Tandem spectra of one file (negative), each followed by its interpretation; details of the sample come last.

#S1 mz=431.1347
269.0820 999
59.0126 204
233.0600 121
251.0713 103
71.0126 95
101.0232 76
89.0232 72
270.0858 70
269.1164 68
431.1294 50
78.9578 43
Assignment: C22H23O9-; most likely C22H24O9 as [M-H]-. No structure assigned. Collision energy 27.5.
Assigned peaks: 269.0820 = C16H13O4- (C6H10O5 lost); 251.0713 = C16H11O3- (C6H12O6 lost)

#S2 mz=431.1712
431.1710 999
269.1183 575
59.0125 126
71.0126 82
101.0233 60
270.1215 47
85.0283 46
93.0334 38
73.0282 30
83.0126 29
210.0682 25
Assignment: C23H27O8-; most likely C23H28O8 as [M-H]-. No structure assigned. Collision energy 27.5.
Assigned peaks: 431.1710 = C23H27O8- (precursor); 269.1183 = C17H17O3- (C6H10O5 lost)

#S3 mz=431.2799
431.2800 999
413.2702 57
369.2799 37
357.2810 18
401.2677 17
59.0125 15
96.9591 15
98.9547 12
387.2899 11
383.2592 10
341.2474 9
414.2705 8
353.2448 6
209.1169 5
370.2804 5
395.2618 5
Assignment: C26H39O5-; most likely C26H40O5 as [M-H]-. No structure assigned. Collision energy 27.5.
Assigned peaks: 431.2800 = C26H39O5- (precursor); 413.2702 = C26H37O4- (H2O lost); 383.2592 = C25H35O3- (CH4O2 lost); 369.2799 = C25H37O2- (CH2O3 lost); 357.2810 = C24H37O2- (C2H2O3 lost)

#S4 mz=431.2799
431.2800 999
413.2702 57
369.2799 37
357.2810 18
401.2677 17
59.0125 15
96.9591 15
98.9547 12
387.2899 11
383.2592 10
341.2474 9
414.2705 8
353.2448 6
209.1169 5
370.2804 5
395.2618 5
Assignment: C26H39O5-; most likely C26H40O5 as [M-H]-. No structure assigned. Collision energy 27.5.
Assigned peaks: 431.2800 = C26H39O5- (precursor); 413.2702 = C26H37O4- (H2O lost); 383.2592 = C25H35O3- (CH4O2 lost); 369.2799 = C25H37O2- (CH2O3 lost); 357.2810 = C24H37O2- (C2H2O3 lost)

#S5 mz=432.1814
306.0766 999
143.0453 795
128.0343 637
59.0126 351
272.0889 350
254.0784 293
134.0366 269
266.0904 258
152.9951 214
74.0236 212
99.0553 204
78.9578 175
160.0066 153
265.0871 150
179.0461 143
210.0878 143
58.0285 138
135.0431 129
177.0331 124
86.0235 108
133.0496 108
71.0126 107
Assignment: C18H30N3O7S-; most likely C18H31N3O7S as [M-H]-. No structure assigned. Class: Carboxylic acids and derivatives. Collision energy 27.5.
Chance of each structure for C18H31N3O7S [M-H]-: 0.11 CCCCCC(CC=O)SCC(NC(=O)CCC(N)C(=O)O)C(=O)NCC(=O)O; 0.11 CCCCCC(=O)CCSCC(NC(=O)CCC(N)C(=O)O)C(=O)NCC(=O)O (in silico); 0.78 other
Assigned peaks: 306.0766 = C10H16N3O6S- (C8H14O lost); 272.0889 = C10H14N3O6- (C8H16OS lost); 254.0784 = C10H12N3O5- (C8H18O2S lost); 179.0461 = C8H7N2O3-; 134.0366 = C6H4N3O-

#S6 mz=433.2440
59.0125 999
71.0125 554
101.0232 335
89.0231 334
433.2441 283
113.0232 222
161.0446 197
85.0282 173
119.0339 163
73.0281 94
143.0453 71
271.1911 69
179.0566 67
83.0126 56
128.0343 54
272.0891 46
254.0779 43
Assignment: No confident match or formula. Collision energy 27.5.

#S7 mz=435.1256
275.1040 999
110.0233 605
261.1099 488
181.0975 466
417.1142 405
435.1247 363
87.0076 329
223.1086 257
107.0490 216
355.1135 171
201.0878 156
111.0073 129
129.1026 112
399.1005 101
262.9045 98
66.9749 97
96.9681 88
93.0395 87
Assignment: C16H23N2O12-; most likely C16H24N2O12 as [M-H]-. No structure assigned. Class: Carboxylic acids and derivatives. Collision energy 27.5.
Chance of each structure for C16H24N2O12 [M-H]-: 0.39 Rhizoferrin, O=C(O)CC(O)(CC(=O)NCCCCNC(=O)CC(O)(CC(=O)O)C(=O)O)C(=O)O; 0.07 O=C(CC(O)C(C(=O)O)C(=O)O)NCCCCNC(=O)CC(O)C(C(=O)O)C(=O)O; 0.05 NCCCC(N)(C(=O)CC(O)(CC(=O)O)C(=O)O)C(=O)CC(O)(CC(=O)O)C(=O)O; 0.04 CCC(N)C(N)(C(=O)CC(O)(CC(=O)O)C(=O)O)C(=O)CC(O)(CC(=O)O)C(=O)O; 0.45 other
Assigned peaks: 435.1247 = C16H23N2O12- (precursor); 275.1040 = C14H15N2O4- (C2H8O8 lost); 261.1099 = C10H17N2O6- (C6H6O6 lost); 223.1086 = C11H15N2O3-; 201.0878 = C8H13N2O4-

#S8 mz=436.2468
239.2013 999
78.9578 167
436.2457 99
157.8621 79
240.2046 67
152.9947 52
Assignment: Lipid: LPE 15:1 (C20H40NO7P, [M-H]-). Double-bond position and branching are not determined. Collision energy 27.5.

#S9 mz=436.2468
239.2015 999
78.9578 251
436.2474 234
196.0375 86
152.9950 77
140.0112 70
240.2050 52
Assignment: Fragments are those of a lysophosphatidylethanolamine. Mass fits LPE 15:1, C20H40NO7P, as [M-H]-. Collision energy 27.5.
Assigned peaks: 436.2474 = C20H39NO7P- (precursor); 239.2015 = C15H27O2- (C5H12NO5P lost)

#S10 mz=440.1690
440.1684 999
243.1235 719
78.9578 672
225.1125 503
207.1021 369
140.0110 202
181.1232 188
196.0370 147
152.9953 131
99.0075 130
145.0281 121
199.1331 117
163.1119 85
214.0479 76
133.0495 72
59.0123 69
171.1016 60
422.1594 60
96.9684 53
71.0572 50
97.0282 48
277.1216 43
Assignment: No annotation. Collision energy 27.5.

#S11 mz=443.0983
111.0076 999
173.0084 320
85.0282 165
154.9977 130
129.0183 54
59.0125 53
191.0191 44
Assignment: No annotation. Collision energy 27.5.

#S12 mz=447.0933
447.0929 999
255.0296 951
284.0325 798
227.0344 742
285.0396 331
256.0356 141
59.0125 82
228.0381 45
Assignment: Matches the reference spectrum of Kaempferol-3-O-glucoside. Formula C21H20O11, ion [M-H]-, structure O=c1c(OC2OC(CO)C(O)C(O)C2O)c(-c2ccc(O)cc2)oc2cc(O)cc(O)c12. Isomers are not excluded. (Flavonoids). Collision energy 27.5.
Assigned peaks: 447.0929 = C21H19O11- (precursor); 284.0325 = C15H8O6-•

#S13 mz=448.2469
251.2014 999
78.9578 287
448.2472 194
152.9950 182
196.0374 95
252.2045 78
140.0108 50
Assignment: Level 3: LPE 16:2 | C21H40NO7P | [M-H]-. The chain is known only by its carbons and double bonds. Collision energy 27.5.
Assigned peaks: 448.2472 = C21H39NO7P- (precursor); 251.2014 = C16H27O2- (C5H12NO5P lost)

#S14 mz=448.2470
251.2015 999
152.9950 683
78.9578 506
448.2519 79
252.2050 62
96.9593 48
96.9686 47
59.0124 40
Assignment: Lipid: LPE 16:2 (C21H40NO7P, [M-H]-). Collision energy 27.5.
Assigned peaks: 448.2519 = C21H39NO7P- (precursor); 251.2015 = C16H27O2- (C5H12NO5P lost)

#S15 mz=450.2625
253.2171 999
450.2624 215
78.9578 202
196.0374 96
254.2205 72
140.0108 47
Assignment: Level 3: LPE 16:1 | C21H42NO7P | [M-H]-. Collision energy 27.5.
Assigned peaks: 450.2624 = C21H41NO7P- (precursor); 253.2171 = C16H29O2- (C5H12NO5P lost)

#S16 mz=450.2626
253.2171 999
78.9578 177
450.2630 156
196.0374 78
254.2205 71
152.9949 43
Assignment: [M-H]- of LPE 16:1, C21H42NO7P (rule-based lipid annotation). Double-bond position and branching are not determined. Collision energy 27.5.
Assigned peaks: 450.2630 = C21H41NO7P- (precursor); 253.2171 = C16H29O2- (C5H12NO5P lost)

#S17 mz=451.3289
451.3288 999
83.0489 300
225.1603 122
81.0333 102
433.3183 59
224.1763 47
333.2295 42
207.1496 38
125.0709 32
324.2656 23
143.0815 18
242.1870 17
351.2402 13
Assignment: Ion formula C24H43N4O4-; adduct and structure open. Class: Lactams. Collision energy 27.5.
Assigned peaks: 451.3288 = C24H43N4O4- (precursor); 433.3183 = C24H41N4O3- (H2O lost); 351.2402 = C18H31N4O3- (C6H12O lost); 333.2295 = C18H29N4O2- (C6H14O2 lost); 324.2656 = C18H34N3O2- (C6H9NO2 lost); 81.0333 = C3H3N3-•

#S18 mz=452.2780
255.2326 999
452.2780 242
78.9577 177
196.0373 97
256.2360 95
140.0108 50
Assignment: Level 3: LPE 16:0 | C21H44NO7P | [M-H]-. Collision energy 27.5.

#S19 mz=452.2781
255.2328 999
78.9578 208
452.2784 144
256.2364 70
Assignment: Lipid: LPE 16:0 (C21H44NO7P, [M-H]-). Collision energy 27.5.
Assigned peaks: 452.2784 = C21H43NO7P- (precursor); 255.2328 = C16H31O2- (C5H12NO5P lost)

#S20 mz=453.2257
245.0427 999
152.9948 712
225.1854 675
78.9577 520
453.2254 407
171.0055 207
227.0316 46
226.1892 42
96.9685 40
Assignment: LPG 14:1, C20H39O9P, [M-H]-; lysophosphatidylglycerol by its class-specific fragments. Collision energy 27.5.

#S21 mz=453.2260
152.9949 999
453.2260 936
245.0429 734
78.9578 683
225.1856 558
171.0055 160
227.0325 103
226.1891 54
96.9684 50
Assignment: Level 3: LPG 14:1 | C20H39O9P | [M-H]-. Collision energy 27.5.
Assigned peaks: 453.2260 = C20H38O9P- (precursor); 245.0429 = C6H14O8P-; 227.0325 = C6H12O7P-

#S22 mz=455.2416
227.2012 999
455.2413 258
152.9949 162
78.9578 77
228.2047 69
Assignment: lysophosphatidylglycerol; LPG 14:0; C20H41O9P; [M-H]-. Collision energy 27.5.

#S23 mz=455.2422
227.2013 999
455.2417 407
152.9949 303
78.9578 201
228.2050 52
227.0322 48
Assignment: [M-H]- of LPG 14:0, C20H41O9P (rule-based lipid annotation). Collision energy 27.5.

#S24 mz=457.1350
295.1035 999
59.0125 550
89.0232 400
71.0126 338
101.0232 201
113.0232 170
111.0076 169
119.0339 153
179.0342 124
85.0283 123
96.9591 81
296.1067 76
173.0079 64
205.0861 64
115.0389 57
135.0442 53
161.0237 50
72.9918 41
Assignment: No annotation. Collision energy 27.5.

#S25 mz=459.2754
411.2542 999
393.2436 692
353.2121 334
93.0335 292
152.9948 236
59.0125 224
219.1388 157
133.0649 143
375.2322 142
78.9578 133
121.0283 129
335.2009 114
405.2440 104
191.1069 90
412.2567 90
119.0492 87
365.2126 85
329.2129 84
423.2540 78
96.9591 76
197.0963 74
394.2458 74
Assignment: C27H39O6-; most likely C27H40O6 as [M-H]-. No structure assigned. Collision energy 27.5.
Assigned peaks: 423.2540 = C27H35O4- (2 H2O lost); 411.2542 = C26H35O4- (CH4O2 lost); 405.2440 = C27H33O3- (3 H2O lost); 393.2436 = C26H33O3- (CH6O3 lost); 365.2126 = C24H29O3- (C3H10O3 lost); 353.2121 = C23H29O3- (C4H10O3 lost); 329.2129 = C21H29O3- (C6H10O3 lost); 219.1388 = C14H19O2-

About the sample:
Organism listed for the study: Cucurbita moschata
MS platform: Q Exactive
Study: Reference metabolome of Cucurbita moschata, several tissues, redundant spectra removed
